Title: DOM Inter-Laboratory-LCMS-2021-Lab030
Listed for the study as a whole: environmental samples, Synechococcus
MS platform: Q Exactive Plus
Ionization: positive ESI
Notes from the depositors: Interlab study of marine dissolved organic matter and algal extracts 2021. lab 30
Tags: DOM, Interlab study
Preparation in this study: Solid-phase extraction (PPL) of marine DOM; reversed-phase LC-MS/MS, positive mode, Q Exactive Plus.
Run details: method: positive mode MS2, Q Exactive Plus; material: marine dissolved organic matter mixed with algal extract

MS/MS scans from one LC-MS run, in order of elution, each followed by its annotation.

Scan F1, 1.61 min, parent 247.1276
mz 104.0700 intens 100.0 C4H10NO2+ loss of C6H9NO3
mz 84.0439 intens 40.5 C4H6NO+ loss of C6H13NO4
mz 128.0699 intens 30.0 C6H10NO2+ loss of C4H9NO3
mz 144.0648 intens 29.2 C6H10NO3+ loss of C4H9NO2
mz 230.1005 intens 19.6 C10H16NO5+ loss of NH3
mz 170.0802 intens 18.8 C8H12NO3+ loss of C2H7NO2
mz 229.1338 intens 16.2
mz 127.0383 intens 13.2 C6H7O3+ loss of C4H12N2O2
mz 224.9260 intens 11.9
mz 187.1068 intens 8.1 C8H15N2O3+ loss of C2H4O2
mz 155.0805 intens 6.7 C7H11N2O2+ loss of C3H8O3
mz 169.0487 intens 6.5 C8H9O4+ loss of C2H10N2O
mz 202.1219 intens 6.0
mz 198.1115 intens 5.7
mz 116.0699 intens 5.5 C5H10NO2+ loss of C5H9NO3
mz 72.0804 intens 5.5 C4H10N+ loss of C6H9NO5
mz 114.0544 intens 5.3 C5H8NO2+ loss of C5H11NO3
mz 215.0538 intens 5.2
mz 85.0280 intens 4.8 C4H5O2+ loss of C6H14N2O3
mz 229.0957 intens 4.2
mz 197.0906 intens 3.8
mz 83.0486 intens 3.8
mz 111.0435 intens 3.3
mz 142.0855 intens 3.1
Annotation: Likely formula C10H18N2O5 ([M+H]+, ion C10H19N2O5+). Class: Carboxylic acids and derivatives.

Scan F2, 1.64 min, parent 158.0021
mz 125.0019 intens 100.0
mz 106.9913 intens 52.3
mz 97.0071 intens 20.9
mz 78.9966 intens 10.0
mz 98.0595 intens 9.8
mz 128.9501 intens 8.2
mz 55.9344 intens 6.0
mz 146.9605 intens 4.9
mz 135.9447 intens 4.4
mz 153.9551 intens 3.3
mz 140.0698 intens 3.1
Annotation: Not annotated.

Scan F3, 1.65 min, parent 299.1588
mz 299.1593 intens 100.0 C14H23N2O5+ precursor
mz 252.1091 intens 15.5 C12H16N2O4+•
mz 225.1218 intens 10.9 C11H17N2O3+ loss of C3H6O2
mz 253.1171 intens 10.1 C12H17N2O4+ loss of C2H6O
mz 284.1353 intens 9.6 C13H20N2O5+•
mz 239.1378 intens 6.5 C12H19N2O3+ loss of C2H4O2
mz 224.1147 intens 5.5 C11H16N2O3+•
mz 281.1481 intens 5.3 C14H21N2O4+ loss of H2O
mz 259.1277 intens 5.3 C11H19N2O5+ loss of C3H4
mz 281.1111 intens 4.9
mz 74.0709 intens 3.9
mz 282.0955 intens 2.5
mz 135.0797 intens 2.3 C9H11O+ loss of C5H12N2O4
mz 177.0886 intens 2.3
mz 127.0747 intens 2.2 C7H11O2+ loss of C7H12N2O3
mz 69.0333 intens 2.2 C4H5O+
mz 128.0694 intens 2.0 C6H10NO2+ loss of C8H13NO3
mz 86.0594 intens 2.0 C4H8NO+
mz 109.0639 intens 2.0 C7H9O+ loss of C7H14N2O4
mz 236.0898 intens 2.0 C12H14NO4+ loss of C2H9NO
mz 159.0640 intens 2.0 C7H11O4+ loss of C7H12N2O
mz 218.0729 intens 2.0
mz 254.1003 intens 2.0 C12H16NO5+ loss of C2H7N
mz 255.1096 intens 2.0 C12H17NO5+•
mz 111.0431 intens 1.9 C6H7O2+ loss of C8H16N2O3
mz 267.1323 intens 1.9 C13H19N2O4+ loss of CH4O
mz 232.0878 intens 1.9
mz 263.0990 intens 1.9
mz 180.0640 intens 1.8 C9H10NO3+ loss of C5H13NO2
mz 138.0904 intens 1.8 C8H12NO+ loss of C6H11NO4
mz 152.0693 intens 1.7 C8H10NO2+ loss of C6H13NO3
mz 110.0590 intens 1.7 C6H8NO+ loss of C8H15NO4
mz 83.0486 intens 1.6 C5H7O+
mz 200.0619 intens 1.6
mz 193.0960 intens 1.6 C10H13N2O2+ loss of C4H10O3
mz 156.1008 intens 1.6 C8H14NO2+ loss of C6H9NO3
Annotation: Tentative composition C14H23N2O5+.
